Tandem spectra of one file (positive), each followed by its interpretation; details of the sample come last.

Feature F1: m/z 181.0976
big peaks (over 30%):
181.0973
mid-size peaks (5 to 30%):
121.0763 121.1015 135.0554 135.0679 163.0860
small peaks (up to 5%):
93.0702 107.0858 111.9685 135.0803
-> Ion formula C9H13N2O2+; adduct and structure open. (p = 0.99). Elutes at 67 s.
Peak formulas, by exact mass: 93.0702 C7H9+ loss of C2H4N2O2; 107.0858 C8H11+ loss of CH2N2O2; 121.0763 C7H9N2+ loss of C2H4O2; 135.0554 C7H7N2O+ loss of C2H6O; 135.0679 C8H9NO+•; 163.0860 C9H11N2O+ loss of H2O; 181.0973 C9H13N2O2+ (precursor)

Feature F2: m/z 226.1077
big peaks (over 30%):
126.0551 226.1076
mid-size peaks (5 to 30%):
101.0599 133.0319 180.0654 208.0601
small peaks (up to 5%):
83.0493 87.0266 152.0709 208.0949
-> Ion C11H16NO4+, likely [M+H]+ of C11H15NO4; structure open. (p = 0.91). Elutes at 139 s.
Candidates for C11H15NO4 [M+H]+, with the chance of each: 5-(3-hydroxy-2-methyl-4-oxo-1-pyridinyl)pentanoic acid, Cc1c(O)c(=O)ccn1CCCCC(=O)O 4%; Cc1cc(O)cc(=O)n1CCCCC(=O)O (in silico) 4%; 4-(3,4-dimethyl-2,5-dioxopyrrol-1-yl)pentanoic acid, CC1=C(C)C(=O)N(C(C)CCC(=O)O)C1=O 3%; none of these 89%
Peak formulas, by exact mass: 83.0493 C5H7O+; 101.0599 C5H9O2+; 126.0551 C6H8NO2+; 152.0709 C8H10NO2+ loss of C3H6O2; 180.0654 C9H10NO3+ loss of C2H6O; 226.1076 C11H16NO4+ (precursor)

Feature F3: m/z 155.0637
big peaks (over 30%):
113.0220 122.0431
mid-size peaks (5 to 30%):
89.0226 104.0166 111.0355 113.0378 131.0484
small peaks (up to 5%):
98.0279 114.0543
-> No annotation. Elutes at 49 s.

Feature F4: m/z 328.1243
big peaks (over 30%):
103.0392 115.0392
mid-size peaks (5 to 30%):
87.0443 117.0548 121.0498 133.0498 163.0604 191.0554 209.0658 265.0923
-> Ion formula probably C11H22NO10+. (p = 0.51). Elutes at 134 s.
Peak formulas, by exact mass: 87.0443 C4H7O2+; 103.0392 C4H7O3+; 115.0392 C5H7O3+; 117.0548 C5H9O3+; 121.0498 C4H9O4+; 133.0498 C5H9O4+; 163.0604 C6H11O5+; 191.0554 C7H11O6+; 209.0658 C7H13O7+; 265.0923 C10H17O8+ loss of CH5NO2

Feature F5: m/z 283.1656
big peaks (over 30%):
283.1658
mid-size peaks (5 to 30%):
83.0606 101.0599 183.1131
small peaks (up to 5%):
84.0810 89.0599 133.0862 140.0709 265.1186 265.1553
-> Ion formula probably C14H23N2O4+. (p = 0.62). Elutes at 160 s.
Candidates for C14H23N2O4 [M]+, with the chance of each: Cc1n(CCCCC(=O)O)cc[n+]1CCCCC(=O)O (in silico) 16%; none of these 84%
Peak formulas, by exact mass: 83.0606 C4H7N2+; 101.0599 C5H9O2+; 140.0709 C7H10NO2+; 183.1131 C9H15N2O2+; 265.1553 C14H21N2O3+ loss of H2O; 283.1658 C14H23N2O4+ (precursor)

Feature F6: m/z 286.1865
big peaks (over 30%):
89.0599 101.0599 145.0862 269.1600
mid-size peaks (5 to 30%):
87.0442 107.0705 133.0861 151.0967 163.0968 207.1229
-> Ion C11H28NO7+, likely [M+NH4]+ of C11H24O7; structure open. Class: Glycerolipids. (p = 0.98). Elutes at 125 s.
Candidates for C11H24O7 [M+NH4]+, with the chance of each: 1,3-bis[2-(2-hydroxyethoxy)ethoxy]propan-2-ol, OCCOCCOCC(O)COCCOCCO 30%; OCCOCCOCCOCC(O)COCCO (in silico) 4%; 2-[2-[2,3-bis(2-hydroxyethoxy)propoxy]ethoxy]ethanol, OCCOCCOCC(COCCO)OCCO 3%; OCCOCCOCC(CO)OCCOCCO (in silico) 3%; none of these 60%
Peak formulas, by exact mass: 87.0442 C4H7O2+; 89.0599 C4H9O2+; 101.0599 C5H9O2+; 107.0705 C4H11O3+; 133.0861 C6H13O3+; 145.0862 C7H13O3+; 151.0967 C6H15O4+; 207.1229 C9H19O5+ loss of C2H9NO2; 269.1600 C11H25O7+ loss of NH3

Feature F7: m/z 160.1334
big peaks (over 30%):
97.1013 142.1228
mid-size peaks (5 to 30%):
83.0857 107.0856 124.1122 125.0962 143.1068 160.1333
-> [M+H]+, C8H17NO2, CC(C)CC(CN)CC(=O)O, Pregabalin [level 2] The isomer 8-aminooctanoic acid (NCCCCCCCC(=O)O) fits about as well. Compound class: Carboxylic acids and derivatives. Elutes at 164 s.
Peak formulas, by exact mass: 83.0857 C6H11+ loss of C2H7NO2; 97.1013 C7H13+ loss of CH5NO2; 107.0856 C8H11+ loss of 2 H2O + NH3; 124.1122 C8H14N+ loss of 2 H2O; 125.0962 C8H13O+ loss of H2O + NH3; 142.1228 C8H16NO+ loss of H2O; 143.1068 C8H15O2+ loss of NH3; 160.1333 C8H18NO2+ (precursor)

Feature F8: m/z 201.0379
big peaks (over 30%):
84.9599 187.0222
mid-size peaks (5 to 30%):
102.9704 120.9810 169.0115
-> Not annotated. Elutes at 47 s.

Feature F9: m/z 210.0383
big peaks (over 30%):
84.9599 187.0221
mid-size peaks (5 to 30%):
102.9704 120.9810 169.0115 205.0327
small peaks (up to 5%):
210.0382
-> Unknown. Elutes at 48 s.

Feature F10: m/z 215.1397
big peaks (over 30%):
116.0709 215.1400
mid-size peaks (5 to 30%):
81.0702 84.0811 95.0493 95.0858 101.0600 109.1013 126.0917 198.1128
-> Ion C10H19N2O3+, likely [M+H]+ of C10H18N2O3; structure open. Class: Carboxylic acids and derivatives. (p = 0.78). Elutes at 65 s.
Peak formulas, by exact mass: 81.0702 C6H9+; 84.0811 C5H10N+; 95.0493 C6H7O+; 95.0858 C7H11+; 101.0600 C5H9O2+; 109.1013 C8H13+; 116.0709 C5H10NO2+ loss of C5H9NO; 126.0917 C7H12NO+ loss of C3H7NO2; 198.1128 C10H16NO3+ loss of NH3; 215.1400 C10H19N2O3+ (precursor)

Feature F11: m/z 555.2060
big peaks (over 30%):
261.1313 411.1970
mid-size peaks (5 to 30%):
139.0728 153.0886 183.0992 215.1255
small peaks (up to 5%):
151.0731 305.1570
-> Not annotated. Elutes at 104 s.

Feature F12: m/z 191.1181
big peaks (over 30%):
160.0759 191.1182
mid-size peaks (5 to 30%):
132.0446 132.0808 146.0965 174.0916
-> [M+H]+ of C11H14N2O. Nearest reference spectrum alline, CN1CCC2(O)c3ccccc3NC12; the fit is partial, so an isomer is as likely. Compound class: Organoheterocyclic compounds / Indoles and derivatives. Elutes at 137 s.
Peak formulas, by exact mass: 132.0446 C8H6NO+ loss of C3H9N; 132.0808 C9H10N+ loss of C2H5NO; 160.0759 C10H10NO+ loss of CH5N; 191.1182 C11H15N2O+ (precursor)

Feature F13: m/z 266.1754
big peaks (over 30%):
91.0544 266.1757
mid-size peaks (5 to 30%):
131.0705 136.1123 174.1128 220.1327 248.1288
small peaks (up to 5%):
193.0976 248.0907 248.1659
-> Ion formula C15H24NO3+; adduct and structure open. (p = 1.00). Elutes at 162 s.
Candidates for C15H24NO3 [M]+, with the chance of each: C[N+](C)(CCCC(O)CC(=O)O)Cc1ccccc1 (in silico) 17%; none of these 83%
Peak formulas, by exact mass: 91.0544 C7H7+; 131.0705 C6H11O3+; 136.1123 C9H14N+; 174.1128 C8H16NO3+ loss of C7H8; 220.1327 C13H18NO2+ loss of C2H6O; 266.1757 C15H24NO3+ (precursor)

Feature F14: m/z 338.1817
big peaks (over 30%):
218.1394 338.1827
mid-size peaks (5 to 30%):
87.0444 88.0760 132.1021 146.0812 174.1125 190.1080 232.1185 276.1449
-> Ion formula probably C14H28NO8+. (p = 0.60). Elutes at 66 s.
Peak formulas, by exact mass: 87.0444 C4H7O2+; 88.0760 C4H10NO+; 132.1021 C6H14NO2+; 146.0812 C6H12NO3+; 174.1125 C8H16NO3+; 190.1080 C8H16NO4+; 218.1394 C10H20NO4+; 232.1185 C10H18NO5+; 276.1449 C12H22NO6+ loss of C2H6O2; 338.1827 C14H28NO8+ (precursor)

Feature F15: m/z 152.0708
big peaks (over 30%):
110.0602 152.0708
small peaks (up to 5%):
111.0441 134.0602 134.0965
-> Ion formula C8H10NO2+; adduct and structure open. (p = 1.00). Elutes at 136 s.
Peak formulas, by exact mass: 110.0602 C6H8NO+ loss of C2H2O; 134.0602 C8H8NO+ loss of H2O; 152.0708 C8H10NO2+ (precursor)

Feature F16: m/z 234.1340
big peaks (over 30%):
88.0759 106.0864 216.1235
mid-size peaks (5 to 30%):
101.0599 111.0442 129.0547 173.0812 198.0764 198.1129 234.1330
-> Ion C10H20NO5+, likely [M+H]+ of C10H19NO5; structure open. (p = 0.99). Elutes at 107 s.
Candidates for C10H19NO5 [M+H]+, with the chance of each: O=C(O)CCCCC(=O)OCCNCCO (in silico) 8%; 6-[bis(2-hydroxyethyl)amino]-6-oxohexanoic acid, O=C(O)CCCCC(=O)N(CCO)CCO (in silico) 4%; none of these 88%
Peak formulas, by exact mass: 88.0759 C4H10NO+; 101.0599 C5H9O2+; 106.0864 C4H12NO2+; 111.0442 C6H7O2+; 129.0547 C6H9O3+; 173.0812 C8H13O4+ loss of C2H7NO; 198.1129 C10H16NO3+ loss of 2 H2O; 216.1235 C10H18NO4+ loss of H2O; 234.1330 C10H20NO5+ (precursor)

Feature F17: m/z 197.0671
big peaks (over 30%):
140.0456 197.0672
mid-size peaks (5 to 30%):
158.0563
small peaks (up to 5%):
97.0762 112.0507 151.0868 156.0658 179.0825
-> Ion C7H9N4O3+, likely [M+H]+ of C7H8N4O3; structure open. (p = 0.98). Elutes at 142 s.
Candidates for C7H8N4O3 [M+H]+, with the chance of each: 1,7-dimethyluric acid, Cn1c(=O)[nH]c2[nH]c(=O)n(C)c2c1=O 16%; none of these 84%
Peak formulas, by exact mass: 97.0762 C5H9N2+ loss of C2N2O3; 140.0456 C5H6N3O2+ loss of C2H3NO; 158.0563 C5H8N3O3+ loss of C2HN; 197.0672 C7H9N4O3+ (precursor)

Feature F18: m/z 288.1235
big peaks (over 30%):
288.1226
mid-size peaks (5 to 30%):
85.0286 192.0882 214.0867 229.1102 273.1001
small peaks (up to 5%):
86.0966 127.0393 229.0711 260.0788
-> Ion formula C16H18NO4+; adduct and structure open. (p = 1.00). Elutes at 123 s.
Peak formulas, by exact mass: 85.0286 C4H5O2+; 86.0966 C5H12N+; 127.0393 C6H7O3+; 214.0867 C13H12NO2+ loss of C3H6O2; 229.1102 C14H15NO2+•; 273.1001 C15H15NO4+•; 288.1226 C16H18NO4+ (precursor)

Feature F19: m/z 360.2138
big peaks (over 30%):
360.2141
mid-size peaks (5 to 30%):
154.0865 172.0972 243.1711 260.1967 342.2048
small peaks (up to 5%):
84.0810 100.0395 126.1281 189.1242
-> Ion formula C16H30N3O6+; adduct and structure open. Class: Carboxylic acids and derivatives. (p = 0.99). Elutes at 66 s.
Peak formulas, by exact mass: 84.0810 C5H10N+; 100.0395 C4H6NO2+; 126.1281 C8H16N+; 154.0865 C8H12NO2+; 172.0972 C8H14NO3+; 189.1242 C8H17N2O3+; 243.1711 C12H23N2O3+; 260.1967 C12H26N3O3+; 360.2141 C16H30N3O6+ (precursor)

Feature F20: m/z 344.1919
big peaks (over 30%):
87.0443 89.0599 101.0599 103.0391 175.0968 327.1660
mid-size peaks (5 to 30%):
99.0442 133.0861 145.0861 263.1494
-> Ion C13H30NO9+, likely [M+NH4]+ of C13H26O9; structure open. (p = 0.81). Elutes at 163 s.
Peak formulas, by exact mass: 87.0443 C4H7O2+; 89.0599 C4H9O2+; 99.0442 C5H7O2+; 101.0599 C5H9O2+; 103.0391 C4H7O3+; 133.0861 C6H13O3+; 145.0861 C7H13O3+; 175.0968 C8H15O4+; 263.1494 C12H23O6+ loss of CH7NO3; 327.1660 C13H27O9+ loss of NH3

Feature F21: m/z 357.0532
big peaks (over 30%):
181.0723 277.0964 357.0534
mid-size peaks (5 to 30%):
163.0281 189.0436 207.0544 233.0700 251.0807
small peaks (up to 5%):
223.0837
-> No annotation. Elutes at 116 s.

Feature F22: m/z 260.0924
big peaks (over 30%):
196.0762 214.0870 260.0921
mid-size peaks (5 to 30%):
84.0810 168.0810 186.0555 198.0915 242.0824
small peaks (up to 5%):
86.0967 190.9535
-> Ion C14H14NO4+, likely [M+H]+ of C14H13NO4; structure open. (p = 0.85). Elutes at 64 s.
Peak formulas, by exact mass: 168.0810 C12H10N+ loss of C2H4O4; 186.0555 C11H8NO2+ loss of C3H6O2; 196.0762 C13H10NO+ loss of CH2O2 + H2O; 198.0915 C13H12NO+ loss of CH2O3; 214.0870 C13H12NO2+ loss of CH2O2; 242.0824 C14H12NO3+ loss of H2O; 260.0921 C14H14NO4+ (precursor)

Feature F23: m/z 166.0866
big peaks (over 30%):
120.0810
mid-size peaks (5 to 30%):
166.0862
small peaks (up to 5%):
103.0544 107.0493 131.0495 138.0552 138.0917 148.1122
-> Ion formula C9H12NO2+; adduct and structure open. Class: Carboxylic acids and derivatives. (p = 1.00). Elutes at 84 s.
Peak formulas, by exact mass: 120.0810 C8H10N+ loss of CH2O2; 166.0862 C9H12NO2+ (precursor)

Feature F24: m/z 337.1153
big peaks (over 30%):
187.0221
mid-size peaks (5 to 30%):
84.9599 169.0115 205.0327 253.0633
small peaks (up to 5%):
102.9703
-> Unknown. Elutes at 49 s.

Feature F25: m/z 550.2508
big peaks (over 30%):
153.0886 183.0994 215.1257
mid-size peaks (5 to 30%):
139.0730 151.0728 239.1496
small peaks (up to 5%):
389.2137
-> No annotation. Elutes at 99 s.

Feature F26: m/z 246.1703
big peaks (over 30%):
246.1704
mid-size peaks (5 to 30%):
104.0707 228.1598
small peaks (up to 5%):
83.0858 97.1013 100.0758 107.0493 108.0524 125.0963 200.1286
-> Ion formula C12H24NO4+; adduct and structure open. (p = 0.99). Elutes at 163 s.
Peak formulas, by exact mass: 83.0858 C6H11+; 97.1013 C7H13+; 100.0758 C5H10NO+; 104.0707 C4H10NO2+; 107.0493 C7H7O+; 125.0963 C8H13O+; 200.1286 C10H18NO3+ loss of C2H6O; 228.1598 C12H22NO3+ loss of H2O; 246.1704 C12H24NO4+ (precursor)

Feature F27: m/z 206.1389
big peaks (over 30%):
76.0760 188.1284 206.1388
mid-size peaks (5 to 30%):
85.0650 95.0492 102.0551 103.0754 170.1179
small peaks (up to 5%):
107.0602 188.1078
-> [M+H]+ of C9H19NO4. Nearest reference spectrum Dexpanthenol, CC(C)(CO)C(O)C(=O)NCCCO; the fit is partial, so an isomer is as likely. Belongs to Fatty Acyls. Elutes at 105 s.
Peak formulas, by exact mass: 76.0760 C3H10NO+; 85.0650 C5H9O+; 95.0492 C6H7O+; 102.0551 C4H8NO2+; 103.0754 C5H11O2+; 170.1179 C9H16NO2+ loss of 2 H2O; 188.1284 C9H18NO3+ loss of H2O; 206.1388 C9H20NO4+ (precursor)

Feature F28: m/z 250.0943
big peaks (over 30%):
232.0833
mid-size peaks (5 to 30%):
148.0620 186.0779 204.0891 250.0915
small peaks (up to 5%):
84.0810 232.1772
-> Ion C10H12N5O3+, likely [M+H]+ of C10H11N5O3; structure open. (p = 0.96). Elutes at 59 s.
Candidates for C10H11N5O3 [M+H]+, with the chance of each: O=C(O)C(=CCNc1ncnc2nc[nH]c12)CO (in silico) 8%; 8,5'-Cyclo-2'-deoxyadenosine, Nc1ncnc2c1nc1n2C2CC(O)C(O2)C1O 6%; none of these 86%
Peak formulas, by exact mass: 148.0620 C6H6N5+; 186.0779 C9H8N5+ loss of CH2O2 + H2O; 204.0891 C9H10N5O+ loss of CH2O2; 232.0833 C10H10N5O2+ loss of H2O; 250.0915 C10H12N5O3+ (precursor)

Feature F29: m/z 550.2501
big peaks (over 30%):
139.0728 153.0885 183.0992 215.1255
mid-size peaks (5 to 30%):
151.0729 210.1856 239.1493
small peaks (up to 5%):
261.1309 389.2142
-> Unassigned. Elutes at 106 s.

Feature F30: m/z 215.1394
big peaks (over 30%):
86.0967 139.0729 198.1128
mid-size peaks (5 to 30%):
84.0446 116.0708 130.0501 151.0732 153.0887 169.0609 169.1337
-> Ion C10H19N2O3+, likely [M+H]+ of C10H18N2O3; structure open. Class: Carboxylic acids and derivatives. (p = 0.95). Elutes at 121 s.
Candidates for C10H18N2O3 [M+H]+, with the chance of each: 2-amino-5-oxo-5-piperidin-1-ylpentanoic acid, NC(CCC(=O)N1CCCCC1)C(=O)O (in silico) 13%; none of these 87%
Peak formulas, by exact mass: 84.0446 C4H6NO+; 86.0967 C5H12N+; 116.0708 C5H10NO2+ loss of C5H9NO; 130.0501 C5H8NO3+ loss of C5H11N; 169.1337 C9H17N2O+ loss of CH2O2; 198.1128 C10H16NO3+ loss of NH3

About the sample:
Source given for the study: environmental samples
Mass spectrometer: Q Exactive
Material: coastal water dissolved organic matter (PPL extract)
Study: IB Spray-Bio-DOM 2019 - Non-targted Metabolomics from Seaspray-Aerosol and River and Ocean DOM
